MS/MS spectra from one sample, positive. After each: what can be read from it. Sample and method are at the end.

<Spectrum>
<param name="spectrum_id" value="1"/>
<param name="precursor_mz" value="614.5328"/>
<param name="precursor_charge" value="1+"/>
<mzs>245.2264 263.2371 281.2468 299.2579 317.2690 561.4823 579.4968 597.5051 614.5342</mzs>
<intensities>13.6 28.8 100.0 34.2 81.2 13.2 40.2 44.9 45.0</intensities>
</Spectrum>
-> Likely formula C36H68O6 ([M+NH4]+, ion C36H72NO6+). RT 2.8 min.
Annotated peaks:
- 245.2264 C18H29+
- 263.2371 C18H31O+
- 281.2468 C18H33O2+
- 299.2579 C18H35O3+
- 317.2690 C18H37O4+
- 579.4968 C36H67O5+
- 597.5051 C36H69O6+
- 614.5342 C36H72NO6+ (precursor)

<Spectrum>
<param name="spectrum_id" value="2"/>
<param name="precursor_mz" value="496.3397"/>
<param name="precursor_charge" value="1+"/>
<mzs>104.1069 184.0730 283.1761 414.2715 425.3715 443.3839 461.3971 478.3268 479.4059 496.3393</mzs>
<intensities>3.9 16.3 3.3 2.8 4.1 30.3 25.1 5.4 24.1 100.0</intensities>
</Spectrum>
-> [M+H]+ of LPC 16:0, C24H50NO7P (rule-based lipid annotation). RT 3.0 min.
Annotated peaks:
- 104.1069 C5H14NO+
- 184.0730 C5H15NO4P+
- 478.3268 C24H49NO6P+
- 496.3393 C24H51NO7P+ (precursor)

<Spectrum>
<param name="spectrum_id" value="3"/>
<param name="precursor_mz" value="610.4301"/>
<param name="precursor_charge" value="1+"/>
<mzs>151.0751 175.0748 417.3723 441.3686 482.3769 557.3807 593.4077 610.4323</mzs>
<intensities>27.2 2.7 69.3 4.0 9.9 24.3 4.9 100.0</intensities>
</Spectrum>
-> Likely formula C34H56O8 ([M+NH4]+, ion C34H60NO8+). Likely class: Prenol lipids. RT 3.0 min.
Possible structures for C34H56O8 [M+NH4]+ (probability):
- Cc1c(OC2OC(C(=O)O)C(O)C(O)C2O)cc2c(c1C)OC(C)(CCCC(C)CCCC(C)CCCC(C)C)CC2 (in silico): 19%
- none of these: 81%
Annotated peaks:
- 151.0751 C9H11O2+
- 417.3723 C28H49O2+
- 482.3769 C32H50O3+•
- 557.3807 C34H53O6+
- 593.4077 C34H57O8+
- 610.4323 C34H60NO8+ (precursor)

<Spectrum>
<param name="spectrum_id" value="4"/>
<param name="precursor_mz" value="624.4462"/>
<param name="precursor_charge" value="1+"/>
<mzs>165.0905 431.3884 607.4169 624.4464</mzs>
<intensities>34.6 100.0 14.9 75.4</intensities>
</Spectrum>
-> Likely formula C35H58O8 ([M+NH4]+, ion C35H62NO8+). RT 3.2 min.
Possible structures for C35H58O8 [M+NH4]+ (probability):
- Cc1c(C)c2c(c(C)c1OC1OC(C(=O)O)C(O)C(O)C1O)CCC(C)(CCCC(C)CCCC(C)CCCC(C)C)O2 (in silico): 23%
- none of these: 77%
Annotated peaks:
- 165.0905 C10H13O2+
- 431.3884 C29H51O2+
- 607.4169 C35H59O8+
- 624.4464 C35H62NO8+ (precursor)

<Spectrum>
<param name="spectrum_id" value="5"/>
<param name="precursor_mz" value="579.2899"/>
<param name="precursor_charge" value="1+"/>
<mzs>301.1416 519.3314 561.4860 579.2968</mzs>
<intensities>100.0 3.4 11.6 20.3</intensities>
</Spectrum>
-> Ion formula C32H44NaO8+; adduct and structure open. RT 3.3 min.

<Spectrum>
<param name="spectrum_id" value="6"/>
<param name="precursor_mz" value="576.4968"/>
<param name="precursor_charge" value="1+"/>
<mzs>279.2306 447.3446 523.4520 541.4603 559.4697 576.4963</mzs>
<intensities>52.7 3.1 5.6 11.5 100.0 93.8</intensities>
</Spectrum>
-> Likely formula C36H62O4 ([M+NH4]+, ion C36H66NO4+). Likely class: Fatty Acyls. RT 4.0 min.
Annotated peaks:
- 279.2306 C18H31O2+
- 523.4520 C36H59O2+
- 541.4603 C36H61O3+
- 559.4697 C36H63O4+
- 576.4963 C36H66NO4+ (precursor)

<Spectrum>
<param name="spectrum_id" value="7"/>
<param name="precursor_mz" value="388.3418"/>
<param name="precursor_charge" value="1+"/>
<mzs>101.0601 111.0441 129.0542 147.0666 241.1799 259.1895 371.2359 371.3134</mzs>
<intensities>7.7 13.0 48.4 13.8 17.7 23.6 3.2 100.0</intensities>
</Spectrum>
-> Ion formula C22H46NO4+; adduct and structure open. Likely class: Fatty Acyls. RT 4.2 min.
Annotated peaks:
- 101.0601 C5H9O2+
- 111.0441 C6H7O2+
- 129.0542 C6H9O3+
- 259.1895 C14H27O4+
- 371.3134 C22H43O4+

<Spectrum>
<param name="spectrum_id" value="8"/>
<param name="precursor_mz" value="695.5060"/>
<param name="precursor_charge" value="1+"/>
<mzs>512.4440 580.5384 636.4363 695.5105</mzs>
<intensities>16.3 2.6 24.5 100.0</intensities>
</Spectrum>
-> Lipid SM 32:2;O2 (C37H73N2O6P, [M+Na]+); chains and positions are not fixed. RT 4.5 min.
Annotated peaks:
- 636.4363 C34H64NNaO6P+
- 695.5105 C37H73N2NaO6P+ (precursor)

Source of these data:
Organism or sample type: Homo sapiens
Study design: Plasma from patients in an intensive weight management clinic was profiled by untargeted metabolomics. Patients differed in glycemic status (normoglycemic, pre-diabetic, diabetic) and in the presence of neuropathy. The design supports comparing these groups.
Run details: material: plasma; method: reversed-phase LC-MS QTOF positive mode; clinical group: Pre-diabetic; neuropathy: no neuropathy
Data set: Metabolomics Workbench ST000744 - GNPS - Metabolomics of intensive weight management clinic (IWMC) weight loss
Keywords: Metabolomics Workbench, ST000744, MS analysis
